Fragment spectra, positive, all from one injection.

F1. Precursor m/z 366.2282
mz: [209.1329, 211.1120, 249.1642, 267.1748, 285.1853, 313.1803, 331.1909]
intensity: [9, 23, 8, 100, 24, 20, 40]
ion: [null, null, "C19H21+", "C19H23O+ (CH9NO4 lost)", "C19H25O2+ (CH7NO3 lost)", "C20H25O3+ (2 H2O + NH3 lost)", "C20H27O4+ (H2O + NH3 lost)"]
Call: C20H32NO5+; most likely C20H28O5 as [M+NH4]+. No structure assigned. (p = 0.98). RT 3.0 min.

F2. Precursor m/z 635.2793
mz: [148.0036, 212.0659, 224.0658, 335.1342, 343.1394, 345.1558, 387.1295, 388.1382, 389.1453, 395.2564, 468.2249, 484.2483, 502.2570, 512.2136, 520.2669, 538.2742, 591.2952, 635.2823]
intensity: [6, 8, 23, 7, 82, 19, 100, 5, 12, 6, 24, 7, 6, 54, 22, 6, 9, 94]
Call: No confident match or formula. RT 2.9 min.

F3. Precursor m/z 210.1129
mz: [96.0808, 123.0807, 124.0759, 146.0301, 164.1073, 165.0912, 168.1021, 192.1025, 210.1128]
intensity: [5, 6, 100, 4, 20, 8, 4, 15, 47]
ion: ["C6H10N+", "C8H11O+ (C3H5NO2 lost)", "C7H10NO+ (C4H6O2 lost)", null, "C10H14NO+ (CH2O2 lost)", "C10H13O2+ (CH3NO lost)", "C9H14NO2+ (C2H2O lost)", "C11H14NO2+ (H2O lost)", "C11H16NO3+ (precursor)"]
Call: C11H16NO3+; most likely C11H15NO3 as [M+H]+. No structure assigned. (p = 0.79). RT 2.6 min.

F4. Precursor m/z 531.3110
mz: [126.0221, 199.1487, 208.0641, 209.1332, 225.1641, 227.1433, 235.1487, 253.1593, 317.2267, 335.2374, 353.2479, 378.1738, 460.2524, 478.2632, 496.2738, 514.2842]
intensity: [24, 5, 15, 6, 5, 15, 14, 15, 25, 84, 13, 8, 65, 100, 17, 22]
ion: ["C2H8NO3S+", "C15H19+", "C7H14NO4S+", "C16H17+", "C17H21+", "C16H19O+", null, null, null, null, null, null, "C26H38NO4S+ (H9NO3 lost)", "C26H40NO5S+ (2 H2O + NH3 lost)", "C26H42NO6S+ (H2O + NH3 lost)", "C26H44NO7S+ (NH3 lost)"]
Call: C26H47N2O7S+; most likely C26H43NO7S as [M+NH4]+. No structure assigned. (p = 0.98). RT 2.7 min.
Structure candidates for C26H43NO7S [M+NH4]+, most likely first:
44% 7-oxo-taurodeoxycholate, CC(CCC(=O)NCCS(=O)(=O)O)C1CCC2C3C(=O)CC4CC(O)CCC4(C)C3CC(O)C12C
56% not listed

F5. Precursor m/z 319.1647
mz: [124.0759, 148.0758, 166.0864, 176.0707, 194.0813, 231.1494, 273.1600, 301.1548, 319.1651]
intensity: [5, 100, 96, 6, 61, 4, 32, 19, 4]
ion: ["C7H10NO+", "C9H10NO+", "C9H12NO2+", "C10H10NO2+", "C10H12NO3+", "C14H19N2O+ (C3H4O3 lost)", "C16H21N2O2+ (CH2O2 lost)", "C17H21N2O3+ (H2O lost)", "C17H23N2O4+ (precursor)"]
Call: C17H23N2O4+; most likely C17H22N2O4 as [M+H]+. No structure assigned. (p = 0.95). RT 2.8 min.

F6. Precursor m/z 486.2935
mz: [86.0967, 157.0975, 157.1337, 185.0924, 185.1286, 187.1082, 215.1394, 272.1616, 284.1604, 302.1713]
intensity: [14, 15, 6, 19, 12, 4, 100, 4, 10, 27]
ion: ["C5H12N+", "C7H13N2O2+", "C8H17N2O+", "C8H13N2O3+", "C9H17N2O2+", "C8H15N2O3+", "C10H19N2O3+", "C12H22N3O4+", "C13H22N3O4+", "C13H24N3O5+"]
Call: C22H40N5O7+; most likely C22H39N5O7 as [M+H]+. No structure assigned. (p = 0.98). RT 2.1 min.
Structure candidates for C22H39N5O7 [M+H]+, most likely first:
9% CC(C)CC(N)C(=O)NC(C)C(=O)NC(CO)C(=O)N1CCCC1C(=O)NC(C(=O)O)C(C)C (in silico)
3% CC(C)CC(NC(=O)C(C)N)C(=O)NC(CO)C(=O)N1CCCC1C(=O)NC(C(=O)O)C(C)C (in silico)
88% not listed

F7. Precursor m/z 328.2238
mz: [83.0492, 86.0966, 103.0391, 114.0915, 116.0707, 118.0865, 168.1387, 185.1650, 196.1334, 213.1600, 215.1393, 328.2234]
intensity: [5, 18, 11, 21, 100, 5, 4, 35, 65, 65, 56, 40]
ion: ["C5H7O+", "C5H12N+", "C4H7O3+", "C6H12NO+", "C5H10NO2+", "C5H12NO2+", "C10H18NO+", "C10H21N2O+", "C11H18NO2+", "C11H21N2O2+", "C10H19N2O3+", "C16H30N3O4+ (precursor)"]
Call: C16H30N3O4+; most likely C16H29N3O4 as [M+H]+. No structure assigned. (p = 0.96). RT 2.1 min.
Structure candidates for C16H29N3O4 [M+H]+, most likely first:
7% CC(C)C(NC(=O)CCCCCN)C(=O)N1CCCC1C(=O)O (in silico)
4% Leu-Val-Pro, CC(C)CC(N)C(=O)NC(C(=O)N1CCCC1C(=O)O)C(C)C
89% not listed

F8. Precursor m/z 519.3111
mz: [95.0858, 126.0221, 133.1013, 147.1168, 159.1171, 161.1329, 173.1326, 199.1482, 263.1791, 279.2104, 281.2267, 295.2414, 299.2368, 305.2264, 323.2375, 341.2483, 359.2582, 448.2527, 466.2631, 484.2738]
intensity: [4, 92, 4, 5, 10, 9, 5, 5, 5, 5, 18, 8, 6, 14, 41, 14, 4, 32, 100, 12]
ion: ["C7H11+", "C2H8NO3S+", "C10H13+", "C11H15+", "C12H15+", "C12H17+", "C13H17+", "C15H19+", null, null, null, null, null, null, null, "C23H33O2+", "C23H35O3+", "C25H38NO4S+ (H9NO3 lost)", "C25H40NO5S+ (2 H2O + NH3 lost)", "C25H42NO6S+ (H2O + NH3 lost)"]
Call: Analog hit: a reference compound | CC(CCC(=O)O)C1CCC2C3C(O)CC4CC(NCCS(=O)(=O)O)CCC4(C)C3CCC12C | [M+NH4]+ | delta +1.9793 | +O -CH2. So [M+NH4]+ of C25H43NO7S. The link is tentative. RT 2.5 min.

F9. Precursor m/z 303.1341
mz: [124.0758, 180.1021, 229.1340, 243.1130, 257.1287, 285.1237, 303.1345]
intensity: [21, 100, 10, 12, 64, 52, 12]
ion: ["C7H10NO+", "C10H14NO2+", "C14H17N2O+ (C2H2O3 lost)", "C14H15N2O2+ (C2H4O2 lost)", "C15H17N2O2+ (CH2O2 lost)", "C16H17N2O3+ (H2O lost)", "C16H19N2O4+ (precursor)"]
Call: C16H19N2O4+; most likely C16H18N2O4 as [M+H]+. No structure assigned. (p = 0.93). RT 2.8 min.
Structure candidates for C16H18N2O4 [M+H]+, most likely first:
17% C=CC1=C(C)C(=CC2=C(C)C(CCC(=O)O)C(=O)N2)NC1=O
83% not listed

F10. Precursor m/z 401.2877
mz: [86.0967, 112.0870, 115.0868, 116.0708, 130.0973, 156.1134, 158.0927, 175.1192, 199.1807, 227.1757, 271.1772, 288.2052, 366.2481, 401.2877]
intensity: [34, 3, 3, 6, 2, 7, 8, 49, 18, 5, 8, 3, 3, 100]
ion: ["C5H12N+", "C5H10N3+", "C5H11N2O+", "C5H10NO2+", "C5H12N3O+", "C7H14N3O+", "C6H12N3O2+", "C6H15N4O2+", "C11H23N2O+", "C12H23N2O2+", "C12H23N4O3+", null, null, "C18H37N6O4+ (precursor)"]
Call: isoleucylleucylarginine, CCC(C)C(N)C(=O)NC(CC(C)C)C(=O)NC(CCCN=C(N)N)C(=O)O or a close isomer (C18H36N6O4, [M+H]+). (p = 0.95). RT 0.8 min.
Structure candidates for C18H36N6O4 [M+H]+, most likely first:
30% leucylleucylarginine, CC(C)CC(N)C(=O)NC(CC(C)C)C(=O)NC(CCCN=C(N)N)C(=O)O
4% isoleucylleucylarginine, CCC(C)C(N)C(=O)NC(CC(C)C)C(=O)NC(CCCN=C(N)N)C(=O)O
3% leucylisoleucylarginine, CCC(C)C(NC(=O)C(N)CC(C)C)C(=O)NC(CCCN=C(N)N)C(=O)O
63% not listed

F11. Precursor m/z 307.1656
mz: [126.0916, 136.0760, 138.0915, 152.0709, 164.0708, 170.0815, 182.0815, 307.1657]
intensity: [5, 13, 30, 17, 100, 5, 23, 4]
ion: ["C7H12NO+", "C8H10NO+", "C8H12NO+", "C8H10NO2+", "C9H10NO2+", "C8H12NO3+", "C9H12NO3+", "C16H23N2O4+ (precursor)"]
Call: Ion formula C16H23N2O4+; adduct and structure open. (p = 0.99). RT 2.4 min.

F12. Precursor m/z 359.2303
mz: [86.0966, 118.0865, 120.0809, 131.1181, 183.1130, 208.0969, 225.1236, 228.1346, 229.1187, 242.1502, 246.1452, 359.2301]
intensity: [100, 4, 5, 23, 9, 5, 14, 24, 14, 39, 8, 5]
ion: ["C5H12N+", "C5H12NO2+", "C8H10N+", "C6H15N2O+", "C9H15N2O2+", null, "C11H17N2O3+", "C10H18N3O3+", "C10H17N2O4+", "C11H20N3O3+", "C10H20N3O4+", "C16H31N4O5+ (precursor)"]
Call: C16H31N4O5+; most likely C16H30N4O5 as [M+H]+. No structure assigned. (p = 1.00). RT 2.1 min.
Structure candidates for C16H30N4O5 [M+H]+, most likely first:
19% Ile-Gln-Val, CCC(C)C(N)C(=O)NC(CCC(N)=O)C(=O)NC(C(=O)O)C(C)C
11% Leu-Gln-Val, CC(C)CC(N)C(=O)NC(CCC(N)=O)C(=O)NC(C(=O)O)C(C)C
70% not listed

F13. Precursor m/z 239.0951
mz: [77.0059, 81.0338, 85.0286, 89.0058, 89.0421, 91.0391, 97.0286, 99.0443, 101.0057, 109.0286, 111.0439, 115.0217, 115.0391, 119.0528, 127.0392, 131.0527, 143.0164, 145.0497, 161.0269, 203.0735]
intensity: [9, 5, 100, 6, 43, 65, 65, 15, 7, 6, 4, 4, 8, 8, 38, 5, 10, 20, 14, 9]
ion: ["C2H5OS+", "C5H5O+", "C4H5O2+", "C3H5OS+", "C4H9S+", "C3H7O3+", "C5H5O2+", "C5H7O2+", "C4H5OS+", "C6H5O2+", "C6H7O2+", "C5H7OS+", "C5H7O3+", "C5H11OS+", "C6H7O3+", "C6H11OS+", "C6H7O2S+ (C3H12O3 lost)", "C6H9O4+ (C3H10OS lost)", "C6H9O3S+ (C3H10O2 lost)", "C9H15O3S+ (2 H2O lost)"]
Call: Ion formula C9H19O5S+; adduct and structure open. (p = 1.00). RT 0.9 min.

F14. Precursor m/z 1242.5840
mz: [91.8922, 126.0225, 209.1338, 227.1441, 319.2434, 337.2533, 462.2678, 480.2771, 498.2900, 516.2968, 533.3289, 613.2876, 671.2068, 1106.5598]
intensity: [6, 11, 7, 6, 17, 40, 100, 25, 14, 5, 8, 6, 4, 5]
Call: Not annotated. RT 2.8 min.

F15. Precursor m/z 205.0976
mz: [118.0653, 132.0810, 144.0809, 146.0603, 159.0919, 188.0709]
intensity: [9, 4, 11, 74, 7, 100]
ion: ["C8H8N+ (C3H5NO2 lost)", "C9H10N+ (C2H3NO2 lost)", "C10H10N+ (CH3NO2 lost)", "C9H8NO+ (C2H5NO lost)", "C10H11N2+ (CH2O2 lost)", "C11H10NO2+ (NH3 lost)"]
Call: Tryptophan, C11H12N2O2, [M+H]+, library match (level 2). SMILES c1ccc2c(CC(N)C(=O)O)c[nH]c2c1 The isomer O=C(O)CNCc1c[nH]c2ccccc12 fits about as well. RT 1.9 min.

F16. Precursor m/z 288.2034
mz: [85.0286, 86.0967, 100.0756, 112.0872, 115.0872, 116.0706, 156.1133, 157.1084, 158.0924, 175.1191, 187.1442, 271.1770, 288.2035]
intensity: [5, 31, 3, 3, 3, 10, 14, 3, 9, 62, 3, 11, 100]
ion: ["C4H5O2+", "C5H12N+", null, "C5H10N3+", "C5H11N2O+", "C5H10NO2+", "C7H14N3O+", "C6H13N4O+", "C6H12N3O2+", "C6H15N4O2+", null, "C12H23N4O3+ (NH3 lost)", "C12H26N5O3+ (precursor)"]
Call: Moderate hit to isoleucylarginine, CCC(C)C(N)C(=O)NC(CCCN=C(N)N)C(=O)O; C12H25N5O3 as [M+H]+. The formula is firmer than the structure. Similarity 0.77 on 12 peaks. RT 0.7 min.

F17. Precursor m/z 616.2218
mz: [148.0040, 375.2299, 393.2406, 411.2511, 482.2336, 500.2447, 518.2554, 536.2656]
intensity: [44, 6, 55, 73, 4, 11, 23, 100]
ion: [null, null, null, "C24H36NaO4+", null, "C25H40O8S+•", "C26H41NNaO6S+ (H2O4S lost)", "C26H43NNaO7S+ (SO3 lost)"]
Call: C26H43NNaO10S2+; most likely C26H43NO10S2 as [M+Na]+. No structure assigned. (p = 0.95). RT 2.6 min.
Structure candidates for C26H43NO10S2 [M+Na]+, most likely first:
7% CC(CCC(=O)NCCS(=O)(=O)O)C1CCC2C3C(=O)CC4CC(OS(=O)(=O)O)CCC4(C)C3CC(O)C12C (in silico)
4% CC(CCC(=O)NCCS(=O)(=O)O)C1CCC2C3C(OS(=O)(=O)O)CC4CC(=O)CCC4(C)C3CC(O)C12C (in silico)
89% not listed

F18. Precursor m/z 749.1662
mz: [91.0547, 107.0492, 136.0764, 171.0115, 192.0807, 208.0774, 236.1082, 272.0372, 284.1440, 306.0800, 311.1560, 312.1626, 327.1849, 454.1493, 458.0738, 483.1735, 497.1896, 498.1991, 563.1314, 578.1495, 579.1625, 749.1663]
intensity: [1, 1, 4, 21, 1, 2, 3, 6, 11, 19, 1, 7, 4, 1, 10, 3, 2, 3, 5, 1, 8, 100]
ion: ["C7H7+ benzyl/tropylium", "C7H7O+", "C8H10NO+", "C7H7O3S+", "C14H10N+", null, null, null, "C21H18N+", "C15H16NO4S+", null, "C16H26NO3S+", null, null, "C22H20NO6S2+", "C29H27N2O3S+", null, "C30H30N2O3S+•", "C29H27N2O6S2+", null, null, "C37H37N2O9S3+ (precursor)"]
Call: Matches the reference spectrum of Acid Blue 9. Formula C37H36N2O9S3, ion [M+H]+, structure CCN(Cc1cccc(S(=O)(=O)[O-])c1)c1ccc(C(=C2C=CC(=[N+](CC)Cc3cccc(S(=O)(=O)O)c3)C=C2)c2ccccc2S(=O)(=O)O)cc1. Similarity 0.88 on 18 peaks. RT 2.7 min.

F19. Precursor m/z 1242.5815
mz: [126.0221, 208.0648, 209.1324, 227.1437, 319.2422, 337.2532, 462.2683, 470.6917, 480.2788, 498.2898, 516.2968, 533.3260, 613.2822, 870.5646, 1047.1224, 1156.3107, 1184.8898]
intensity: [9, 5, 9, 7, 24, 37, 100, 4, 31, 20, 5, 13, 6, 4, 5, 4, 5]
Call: Unknown. RT 2.8 min.

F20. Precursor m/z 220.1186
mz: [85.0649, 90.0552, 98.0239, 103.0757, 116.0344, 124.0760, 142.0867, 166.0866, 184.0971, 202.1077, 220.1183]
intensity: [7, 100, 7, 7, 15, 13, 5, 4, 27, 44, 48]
ion: ["C5H9O+", "C3H8NO2+", "C4H4NO2+", "C5H11O2+ (*C(O)C(C)(C)CO)", "C4H6NO3+ (*C(=O)NCCC(=O)O)", "C7H10NO+ (C2H8O4 lost)", "C7H12NO2+ (C2H6O3 lost)", "C9H12NO2+ (3 H2O lost)", "C9H14NO3+ (2 H2O lost)", "C9H16NO4+ (H2O lost)", "C9H18NO5+ (precursor)"]
Call: [M+H]+ of pantothenic acid (C9H17NO5); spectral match. C(C)(C)(CO)C(O)C(=O)NCCC(=O)O Isomers are not excluded. RT 1.0 min.

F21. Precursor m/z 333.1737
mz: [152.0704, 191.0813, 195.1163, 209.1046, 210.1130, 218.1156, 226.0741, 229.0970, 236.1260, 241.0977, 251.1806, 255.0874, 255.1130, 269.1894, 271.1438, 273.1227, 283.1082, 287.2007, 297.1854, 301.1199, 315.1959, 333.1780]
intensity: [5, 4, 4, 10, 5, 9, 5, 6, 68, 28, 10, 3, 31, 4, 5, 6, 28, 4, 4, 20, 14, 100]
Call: Unknown. RT 2.8 min.

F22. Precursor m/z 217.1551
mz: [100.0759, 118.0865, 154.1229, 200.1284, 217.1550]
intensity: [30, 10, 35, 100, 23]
ion: ["C5H10NO+", "C5H12NO2+ (C5H9NO lost)", "C9H16NO+ (CH5NO2 lost)", "C10H18NO3+ (NH3 lost)", "C10H21N2O3+ (precursor)"]
Call: C10H21N2O3+; most likely C10H20N2O3 as [M+H]+. No structure assigned. (p = 0.99). RT 0.9 min.
Structure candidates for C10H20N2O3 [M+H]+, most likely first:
15% 2-(5-aminopentanoylamino)-3-methylbutanoic acid, CC(C)C(NC(=O)CCCCN)C(=O)O
85% not listed

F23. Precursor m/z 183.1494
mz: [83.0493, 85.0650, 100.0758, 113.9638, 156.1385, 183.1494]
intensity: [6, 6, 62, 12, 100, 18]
ion: ["C5H7O+", "C5H9O+ (C5H10N2 lost)", "C5H10NO+ (C5H9N lost)", null, "C9H18NO+ (HCN lost)", "C10H19N2O+ (precursor)"]
Call: C10H19N2O+; most likely C10H18N2O as [M+H]+. No structure assigned. (p = 0.95). RT 3.0 min.

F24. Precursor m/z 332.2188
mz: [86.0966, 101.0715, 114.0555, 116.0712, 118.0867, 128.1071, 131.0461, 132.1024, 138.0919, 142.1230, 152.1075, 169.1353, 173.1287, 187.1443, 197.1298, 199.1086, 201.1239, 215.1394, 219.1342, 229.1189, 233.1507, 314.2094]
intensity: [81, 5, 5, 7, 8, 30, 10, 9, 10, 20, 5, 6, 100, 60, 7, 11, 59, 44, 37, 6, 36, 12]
ion: ["C5H12N+", "C4H9N2O+", "C5H8NO2+", "C5H10NO2+", "C5H12NO2+", "C7H14NO+", "C4H7N2O3+", "C6H14NO2+", "C8H12NO+", "C8H16NO+", "C9H14NO+", null, "C8H17N2O2+", "C9H19N2O2+", null, "C9H15N2O3+", "C9H17N2O3+", "C10H19N2O3+", "C9H19N2O4+", "C10H17N2O4+", "C10H21N2O4+ (C5H9NO lost)", null]
Call: C15H30N3O5+; most likely C15H29N3O5 as [M+H]+. No structure assigned. (p = 0.98). RT 2.1 min.
Structure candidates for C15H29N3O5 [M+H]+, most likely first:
8% Val-Thr-Ile, CCC(C)C(NC(=O)C(NC(=O)C(N)C(C)C)C(C)O)C(=O)O
6% Val-Thr-Leu, CC(C)CC(NC(=O)C(NC(=O)C(N)C(C)C)C(C)O)C(=O)O
86% not listed

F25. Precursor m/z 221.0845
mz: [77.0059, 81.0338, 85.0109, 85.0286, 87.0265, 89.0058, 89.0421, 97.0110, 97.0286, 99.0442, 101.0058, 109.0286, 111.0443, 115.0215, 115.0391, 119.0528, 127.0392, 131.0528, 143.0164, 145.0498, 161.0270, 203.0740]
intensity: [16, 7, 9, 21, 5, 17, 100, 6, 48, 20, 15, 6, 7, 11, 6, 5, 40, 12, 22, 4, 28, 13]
ion: ["C2H5OS+", "C5H5O+", "C4H5S+", "C4H5O2+", "C4H7S+", "C3H5OS+", "C4H9S+", "C5H5S+", "C5H5O2+", "C5H7O2+", "C4H5OS+", "C6H5O2+", "C6H7O2+", "C5H7OS+", "C5H7O3+", "C5H11OS+", "C6H7O3+ (C3H10OS lost)", "C6H11OS+ (C3H6O3 lost)", "C6H7O2S+ (C3H10O2 lost)", "C6H9O4+ (C3H8S lost)", "C6H9O3S+ (C3H8O lost)", "C9H15O3S+ (H2O lost)"]
Call: Ion formula C9H17O4S+; adduct and structure open. Likely class: Organooxygen compounds. (p = 1.00). RT 0.8 min.

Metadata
Sample origin: Mus musculus
MS platform: Q Exactive
Preparation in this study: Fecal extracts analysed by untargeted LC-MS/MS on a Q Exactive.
Material: feces
Medium: high-fat diet
Treatment: vehicle
Study: BSH diet mouse fecal QE
Accession: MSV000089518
